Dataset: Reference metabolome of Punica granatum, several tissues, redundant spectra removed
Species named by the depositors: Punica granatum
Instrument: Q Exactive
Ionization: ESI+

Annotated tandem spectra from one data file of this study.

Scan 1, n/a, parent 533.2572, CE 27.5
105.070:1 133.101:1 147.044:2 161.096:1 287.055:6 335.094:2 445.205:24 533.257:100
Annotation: Ion C23H42NaO12+, likely [M+Na]+ of C23H42O12; structure open. Estimated probability 0.94.
Peaks: 105.070 C8H9+; 133.101 C10H13+; 147.044 C9H7O2+; 161.096 C11H13O+; 445.205 C19H34NaO10+ loss of C4H8O2; 533.257 C23H42NaO12+ (precursor)

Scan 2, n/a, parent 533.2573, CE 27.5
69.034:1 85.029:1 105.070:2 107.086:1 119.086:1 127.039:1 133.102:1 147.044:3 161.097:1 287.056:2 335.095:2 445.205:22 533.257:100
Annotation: Ion C23H42NaO12+, likely [M+Na]+ of C23H42O12; structure open. Estimated probability 0.93.
Peaks: 69.034 C4H5O+; 85.029 C4H5O2+; 105.070 C8H9+; 107.086 C8H11+; 119.086 C9H11+; 127.039 C6H7O3+; 133.102 C10H13+; 147.044 C9H7O2+; 161.097 C11H13O+; 335.095 C11H20NaO10+ loss of C12H22O2; 445.205 C19H34NaO10+ loss of C4H8O2; 533.257 C23H42NaO12+ (precursor)

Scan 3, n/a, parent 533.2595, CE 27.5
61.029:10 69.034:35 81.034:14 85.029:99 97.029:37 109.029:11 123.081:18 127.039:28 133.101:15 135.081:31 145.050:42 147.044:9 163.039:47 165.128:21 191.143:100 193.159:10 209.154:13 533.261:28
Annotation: Composition C25H41O12+; not identified further. Estimated probability 0.98.
Peaks: 61.029 C2H5O2+; 69.034 C4H5O+; 81.034 C5H5O+; 85.029 C4H5O2+; 97.029 C5H5O2+; 109.029 C6H5O2+; 123.081 C8H11O+; 127.039 C6H7O3+; 133.101 C10H13+; 135.081 C9H11O+; 145.050 C6H9O4+; 147.044 C9H7O2+; 163.039 C9H7O3+; 165.128 C11H17O+; 191.143 C13H19O+; 193.159 C13H21O+; 209.154 C13H21O2+; 533.261 C25H41O12+ (precursor)

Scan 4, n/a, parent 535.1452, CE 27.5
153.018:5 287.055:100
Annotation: Composition C25H27O13+; not identified further. Estimated probability 0.99.
Peaks: 153.018 C7H5O4+; 287.055 C15H11O6+

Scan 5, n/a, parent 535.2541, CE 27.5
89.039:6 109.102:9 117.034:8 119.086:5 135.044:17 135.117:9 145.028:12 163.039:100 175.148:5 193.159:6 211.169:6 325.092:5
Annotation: Composition C28H39O10+; not identified further. Estimated probability 0.99.
Peaks: 89.039 C7H5+; 109.102 C8H13+; 117.034 C8H5O+; 119.086 C9H11+; 135.044 C8H7O2+; 135.117 C10H15+; 145.028 C9H5O2+; 163.039 C9H7O3+; 175.148 C13H19+; 193.159 C13H21O+; 211.169 C13H23O2+; 325.092 C15H17O8+

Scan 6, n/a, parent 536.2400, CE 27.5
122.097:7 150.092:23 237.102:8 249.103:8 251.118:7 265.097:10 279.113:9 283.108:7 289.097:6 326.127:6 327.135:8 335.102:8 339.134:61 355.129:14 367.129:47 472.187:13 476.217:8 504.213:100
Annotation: Ion C29H34N3O7+, likely [M+H]+ of C29H33N3O7; structure open. Estimated probability 0.93.
Peaks: 122.097 C8H12N+; 150.092 C9H12NO+; 237.102 C15H13N2O+; 249.103 C16H13N2O+; 251.118 C16H15N2O+; 265.097 C16H13N2O2+; 279.113 C17H15N2O2+; 283.108 C16H15N2O3+; 289.097 C18H13N2O2+; 327.135 C18H19N2O4+; 339.134 C19H19N2O4+ loss of C10H15NO3; 355.129 C19H19N2O5+ loss of C10H15NO2; 367.129 C20H19N2O5+ loss of C9H15NO2; 472.187 C27H26N3O5+ loss of C2H8O2; 504.213 C28H30N3O6+ loss of CH4O

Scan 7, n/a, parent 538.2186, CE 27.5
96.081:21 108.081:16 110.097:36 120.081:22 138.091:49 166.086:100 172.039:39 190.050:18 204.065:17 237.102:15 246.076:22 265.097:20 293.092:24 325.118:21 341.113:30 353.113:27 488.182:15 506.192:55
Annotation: Ion C28H32N3O8+, likely [M+H]+ of C28H31N3O8; structure open. Estimated probability 0.94.
Peaks: 96.081 C6H10N+; 108.081 C7H10N+; 110.097 C7H12N+; 120.081 C8H10N+; 138.091 C8H12NO+; 166.086 C9H12NO2+; 172.039 C10H6NO2+; 190.050 C10H8NO3+; 204.065 C11H10NO3+; 237.102 C15H13N2O+; 246.076 C13H12NO4+; 293.092 C17H13N2O3+; 325.118 C18H17N2O4+; 341.113 C18H17N2O5+ loss of C10H15NO3; 353.113 C19H17N2O5+ loss of C9H15NO3; 488.182 C27H26N3O6+ loss of CH6O2; 506.192 C27H28N3O7+ loss of CH4O

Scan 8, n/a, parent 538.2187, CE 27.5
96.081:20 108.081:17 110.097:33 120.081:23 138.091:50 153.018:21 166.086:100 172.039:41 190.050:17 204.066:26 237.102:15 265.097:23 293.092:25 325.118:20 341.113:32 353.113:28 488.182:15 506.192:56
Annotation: Ion C28H32N3O8+, likely [M+H]+ of C28H31N3O8; structure open. Estimated probability 0.94.
Peaks: 96.081 C6H10N+; 108.081 C7H10N+; 110.097 C7H12N+; 120.081 C8H10N+; 138.091 C8H12NO+; 153.018 C7H5O4+; 166.086 C9H12NO2+; 172.039 C10H6NO2+; 190.050 C10H8NO3+; 204.066 C11H10NO3+; 237.102 C15H13N2O+; 265.097 C16H13N2O2+; 293.092 C17H13N2O3+; 325.118 C18H17N2O4+; 341.113 C18H17N2O5+ loss of C10H15NO3; 353.113 C19H17N2O5+ loss of C9H15NO3; 488.182 C27H26N3O6+ loss of CH6O2; 506.192 C27H28N3O7+ loss of CH4O

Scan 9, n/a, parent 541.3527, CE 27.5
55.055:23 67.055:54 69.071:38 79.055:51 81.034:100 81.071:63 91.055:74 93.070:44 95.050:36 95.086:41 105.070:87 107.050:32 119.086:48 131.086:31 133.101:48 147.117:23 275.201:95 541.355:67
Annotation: Composition C33H49O6+; not identified further. Estimated probability 0.97.
Peaks: 55.055 C4H7+; 67.055 C5H7+; 69.071 C5H9+; 79.055 C6H7+; 81.034 C5H5O+; 81.071 C6H9+; 91.055 C7H7+; 93.070 C7H9+; 95.050 C6H7O+; 95.086 C7H11+; 105.070 C8H9+; 107.050 C7H7O+; 119.086 C9H11+; 131.086 C10H11+; 133.101 C10H13+; 147.117 C11H15+; 275.201 C18H27O2+; 541.355 C33H49O6+ (precursor)

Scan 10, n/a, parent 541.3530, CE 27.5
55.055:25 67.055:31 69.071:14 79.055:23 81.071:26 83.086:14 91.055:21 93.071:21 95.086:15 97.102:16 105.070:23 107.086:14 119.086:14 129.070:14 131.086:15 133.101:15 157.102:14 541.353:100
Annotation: Composition C33H49O6+; not identified further. Estimated probability 0.94.
Peaks: 55.055 C4H7+; 67.055 C5H7+; 69.071 C5H9+; 79.055 C6H7+; 81.071 C6H9+; 83.086 C6H11+; 91.055 C7H7+; 93.071 C7H9+; 95.086 C7H11+; 97.102 C7H13+; 105.070 C8H9+; 107.086 C8H11+; 119.086 C9H11+; 129.070 C10H9+; 131.086 C10H11+; 133.101 C10H13+; 157.102 C12H13+; 541.353 C33H49O6+ (precursor)

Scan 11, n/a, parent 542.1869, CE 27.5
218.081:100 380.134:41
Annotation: Ion C24H32NO13+, likely [M+H]+ of C24H31NO13; structure open. Estimated probability 0.93.
Peaks: 218.081 C12H12NO3+; 380.134 C18H22NO8+ loss of C6H10O5

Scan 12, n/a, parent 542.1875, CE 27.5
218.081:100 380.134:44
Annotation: Ion C24H32NO13+, likely [M+H]+ of C24H31NO13; structure open. Estimated probability 0.93.
Peaks: 218.081 C12H12NO3+; 380.134 C18H22NO8+ loss of C6H10O5

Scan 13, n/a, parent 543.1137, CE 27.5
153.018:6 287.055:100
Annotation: Composition C26H23O13+; not identified further. Likely class: Flavonoids. Estimated probability 1.00.
Peaks: 153.018 C7H5O4+; 287.055 C15H11O6+

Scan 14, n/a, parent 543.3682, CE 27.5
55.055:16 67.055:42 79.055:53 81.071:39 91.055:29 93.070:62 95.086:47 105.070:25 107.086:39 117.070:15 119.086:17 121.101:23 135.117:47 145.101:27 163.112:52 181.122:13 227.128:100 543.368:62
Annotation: Composition C33H51O6+; not identified further. Estimated probability 0.94.
Peaks: 55.055 C4H7+; 67.055 C5H7+; 79.055 C6H7+; 81.071 C6H9+; 91.055 C7H7+; 93.070 C7H9+; 95.086 C7H11+; 105.070 C8H9+; 107.086 C8H11+; 117.070 C9H9+; 119.086 C9H11+; 121.101 C9H13+; 135.117 C10H15+; 145.101 C11H13+; 163.112 C11H15O+; 181.122 C11H17O2+; 227.128 C12H19O4+; 543.368 C33H51O6+ (precursor)

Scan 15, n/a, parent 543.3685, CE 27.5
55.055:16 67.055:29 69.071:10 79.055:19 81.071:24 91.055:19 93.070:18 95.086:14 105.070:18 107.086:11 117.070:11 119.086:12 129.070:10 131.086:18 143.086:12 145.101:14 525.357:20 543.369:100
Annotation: Composition C33H51O6+; not identified further. Estimated probability 0.98.
Peaks: 55.055 C4H7+; 67.055 C5H7+; 69.071 C5H9+; 79.055 C6H7+; 81.071 C6H9+; 91.055 C7H7+; 93.070 C7H9+; 95.086 C7H11+; 105.070 C8H9+; 107.086 C8H11+; 117.070 C9H9+; 119.086 C9H11+; 129.070 C10H9+; 131.086 C10H11+; 143.086 C11H11+; 145.101 C11H13+; 525.357 C33H49O5+ loss of H2O; 543.369 C33H51O6+ (precursor)

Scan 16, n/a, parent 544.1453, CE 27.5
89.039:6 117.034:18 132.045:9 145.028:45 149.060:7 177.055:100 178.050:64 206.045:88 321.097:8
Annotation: Ion C26H26NO12+, likely [M+H]+ of C26H25NO12; structure open. Estimated probability 0.99.
Peaks: 89.039 C7H5+; 117.034 C8H5O+; 132.045 C8H6NO+; 145.028 C9H5O2+; 149.060 C9H9O2+; 177.055 C10H9O3+; 178.050 C9H8NO3+; 206.045 C10H8NO4+; 321.097 C16H17O7+

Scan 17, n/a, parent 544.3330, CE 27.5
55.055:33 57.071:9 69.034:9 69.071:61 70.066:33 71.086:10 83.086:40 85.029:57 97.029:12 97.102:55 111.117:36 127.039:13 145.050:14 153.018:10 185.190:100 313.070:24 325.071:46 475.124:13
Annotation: Composition C24H50NO12+; not identified further. Estimated probability 1.00.
Peaks: 55.055 C4H7+; 57.071 C4H9+; 69.034 C4H5O+; 69.071 C5H9+; 71.086 C5H11+; 83.086 C6H11+; 85.029 C4H5O2+; 97.029 C5H5O2+; 97.102 C7H13+; 111.117 C8H15+; 127.039 C6H7O3+; 145.050 C6H9O4+; 153.018 C7H5O4+; 185.190 C12H25O+

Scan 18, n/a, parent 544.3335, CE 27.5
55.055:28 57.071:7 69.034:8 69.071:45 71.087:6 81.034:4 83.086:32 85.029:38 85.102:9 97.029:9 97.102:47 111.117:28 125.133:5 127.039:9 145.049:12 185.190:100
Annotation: Ion C24H50NO12+, likely [M+NH4]+ of C24H46O12; structure open. Estimated probability 0.99.
Peaks: 55.055 C4H7+; 57.071 C4H9+; 69.034 C4H5O+; 69.071 C5H9+; 71.087 C5H11+; 81.034 C5H5O+; 83.086 C6H11+; 85.029 C4H5O2+; 85.102 C6H13+; 97.029 C5H5O2+; 97.102 C7H13+; 111.117 C8H15+; 125.133 C9H17+; 127.039 C6H7O3+; 145.049 C6H9O4+; 185.190 C12H25O+

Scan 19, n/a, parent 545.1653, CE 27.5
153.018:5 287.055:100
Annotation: Composition C27H29O12+; not identified further. Likely class: Flavonoids. Estimated probability 0.97.
Chance of each structure for C27H28O12 [M+H]+: CC(=O)COC1C(C)OC(Oc2c(-c3ccc(O)cc3)oc3cc(O)cc(O)c3c2=O)C(O)C1OCC(C)=O: 0.06; CCCC1OC(Oc2c(-c3ccc(O)cc3)oc3cc(O)cc(O)c3c2=O)C(O)C(OC(C)=O)C1OC(C)=O: 0.04; not listed: 0.90
Peaks: 153.018 C7H5O4+; 287.055 C15H11O6+

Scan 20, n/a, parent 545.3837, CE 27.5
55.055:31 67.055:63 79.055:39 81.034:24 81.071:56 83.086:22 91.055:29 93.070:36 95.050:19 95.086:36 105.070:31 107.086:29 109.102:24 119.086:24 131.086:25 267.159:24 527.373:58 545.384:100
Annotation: Composition C33H53O6+; not identified further. Estimated probability 0.94.
Peaks: 55.055 C4H7+; 67.055 C5H7+; 79.055 C6H7+; 81.034 C5H5O+; 81.071 C6H9+; 83.086 C6H11+; 91.055 C7H7+; 93.070 C7H9+; 95.050 C6H7O+; 95.086 C7H11+; 105.070 C8H9+; 107.086 C8H11+; 109.102 C8H13+; 119.086 C9H11+; 131.086 C10H11+; 267.159 C15H23O4+; 527.373 C33H51O5+ loss of H2O; 545.384 C33H53O6+ (precursor)

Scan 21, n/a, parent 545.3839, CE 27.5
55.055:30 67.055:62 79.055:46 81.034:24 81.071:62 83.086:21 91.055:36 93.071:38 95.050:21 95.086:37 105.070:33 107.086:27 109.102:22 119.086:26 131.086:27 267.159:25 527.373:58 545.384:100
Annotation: Composition C33H53O6+; not identified further. Estimated probability 0.94.
Peaks: 55.055 C4H7+; 67.055 C5H7+; 79.055 C6H7+; 81.034 C5H5O+; 81.071 C6H9+; 83.086 C6H11+; 91.055 C7H7+; 93.071 C7H9+; 95.050 C6H7O+; 95.086 C7H11+; 105.070 C8H9+; 107.086 C8H11+; 109.102 C8H13+; 119.086 C9H11+; 131.086 C10H11+; 267.159 C15H23O4+; 527.373 C33H51O5+ loss of H2O; 545.384 C33H53O6+ (precursor)

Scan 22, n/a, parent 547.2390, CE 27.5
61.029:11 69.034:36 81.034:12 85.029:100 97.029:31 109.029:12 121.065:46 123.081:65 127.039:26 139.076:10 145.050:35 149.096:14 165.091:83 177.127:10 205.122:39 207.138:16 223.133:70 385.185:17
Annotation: Composition C25H39O13+; not identified further. Estimated probability 0.99.
Peaks: 61.029 C2H5O2+; 69.034 C4H5O+; 81.034 C5H5O+; 85.029 C4H5O2+; 97.029 C5H5O2+; 109.029 C6H5O2+; 121.065 C8H9O+; 123.081 C8H11O+; 127.039 C6H7O3+; 139.076 C8H11O2+; 145.050 C6H9O4+; 149.096 C10H13O+; 165.091 C10H13O2+; 177.127 C12H17O+; 205.122 C13H17O2+; 207.138 C13H19O2+; 223.133 C13H19O3+; 385.185 C19H29O8+ loss of C6H10O5

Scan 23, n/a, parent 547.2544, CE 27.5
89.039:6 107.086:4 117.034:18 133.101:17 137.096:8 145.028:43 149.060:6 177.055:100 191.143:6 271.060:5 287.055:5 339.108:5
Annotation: Composition C29H39O10+; not identified further. Estimated probability 0.98.
Peaks: 89.039 C7H5+; 107.086 C8H11+; 117.034 C8H5O+; 133.101 C10H13+; 137.096 C9H13O+; 145.028 C9H5O2+; 149.060 C9H9O2+; 177.055 C10H9O3+; 191.143 C13H19O+; 271.060 C15H11O5+; 287.055 C15H11O6+; 339.108 C16H19O8+

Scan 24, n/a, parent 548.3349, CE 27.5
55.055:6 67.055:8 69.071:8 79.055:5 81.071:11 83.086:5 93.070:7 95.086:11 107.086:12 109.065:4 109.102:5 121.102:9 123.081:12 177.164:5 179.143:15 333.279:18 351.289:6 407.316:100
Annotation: Composition C27H51NO8P+; not identified further. Likely class: Glycerophospholipids. Estimated probability 1.00.
Peaks: 55.055 C4H7+; 67.055 C5H7+; 69.071 C5H9+; 79.055 C6H7+; 81.071 C6H9+; 83.086 C6H11+; 93.070 C7H9+; 95.086 C7H11+; 107.086 C8H11+; 109.065 C7H9O+; 109.102 C8H13+; 121.102 C9H13+; 123.081 C8H11O+; 177.164 C13H21+; 179.143 C12H19O+; 333.279 C22H37O2+; 351.289 C22H39O3+ loss of C5H12NO5P; 407.316 C25H43O4+ loss of C2H8NO4P

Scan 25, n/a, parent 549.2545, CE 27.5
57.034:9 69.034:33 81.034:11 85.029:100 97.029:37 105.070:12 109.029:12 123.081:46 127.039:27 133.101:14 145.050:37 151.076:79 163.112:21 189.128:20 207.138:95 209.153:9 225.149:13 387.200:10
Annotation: Composition C25H41O13+; not identified further. Estimated probability 1.00.
Peaks: 57.034 C3H5O+; 69.034 C4H5O+; 81.034 C5H5O+; 85.029 C4H5O2+; 97.029 C5H5O2+; 105.070 C8H9+; 109.029 C6H5O2+; 123.081 C8H11O+; 127.039 C6H7O3+; 133.101 C10H13+; 145.050 C6H9O4+; 151.076 C9H11O2+; 163.112 C11H15O+; 189.128 C13H17O+; 207.138 C13H19O2+; 209.153 C13H21O2+; 225.149 C13H21O3+

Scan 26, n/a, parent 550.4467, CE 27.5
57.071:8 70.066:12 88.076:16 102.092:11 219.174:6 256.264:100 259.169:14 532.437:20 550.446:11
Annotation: Ion C33H60NO5+, likely [M+H]+ of C33H59NO5; structure open. Estimated probability 0.85.
Peaks: 57.071 C4H9+; 70.066 C4H8N+; 88.076 C4H10NO+; 102.092 C5H12NO+; 219.174 C15H23O+; 256.264 C16H34NO+; 259.169 C17H23O2+; 532.437 C33H58NO4+ loss of H2O; 550.446 C33H60NO5+ (precursor)

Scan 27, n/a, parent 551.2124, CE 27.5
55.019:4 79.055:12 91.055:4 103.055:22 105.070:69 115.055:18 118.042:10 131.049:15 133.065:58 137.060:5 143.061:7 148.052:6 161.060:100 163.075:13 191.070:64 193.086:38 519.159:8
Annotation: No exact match. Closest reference: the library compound, COc1ccc(C(OC2OC(CO)C(O)C(O)C2O)C(CO)Oc2ccc(C=CCO)cc2OC)cc1O ([M+H-H2O]+ 521.2017), shifted by +30.0106 (+CH2O). Ion formula C27H35O12+. The scaffold is a hypothesis.
Peaks: 79.055 C6H7+; 91.055 C7H7+; 103.055 C8H7+; 105.070 C8H9+; 115.055 C9H7+; 131.049 C9H7O+; 133.065 C9H9O+; 137.060 C8H9O2+; 161.060 C10H9O2+; 163.075 C10H11O2+; 191.070 C11H11O3+; 193.086 C11H13O3+

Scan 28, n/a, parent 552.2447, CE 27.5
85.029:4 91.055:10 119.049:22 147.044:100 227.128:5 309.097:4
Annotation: Ion C27H38NO11+, likely [M+NH4]+ of C27H34O11; structure open. Estimated probability 0.96.
Chance of each structure for C27H34O11 [M+NH4]+: O=C(O)CC1CCC(=O)C1CC=CCCOC1OC(COC(=O)C=Cc2ccc(O)cc2)C(O)C(O)C1O (in silico): 0.15; not listed: 0.85
Peaks: 85.029 C4H5O2+; 91.055 C7H7+; 119.049 C8H7O+; 147.044 C9H7O2+; 227.128 C12H19O4+; 309.097 C15H17O7+

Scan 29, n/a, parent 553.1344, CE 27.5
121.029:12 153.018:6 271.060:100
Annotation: Composition C28H25O12+; not identified further. Estimated probability 0.99.
Peaks: 121.029 C7H5O2+; 153.018 C7H5O4+; 271.060 C15H11O5+
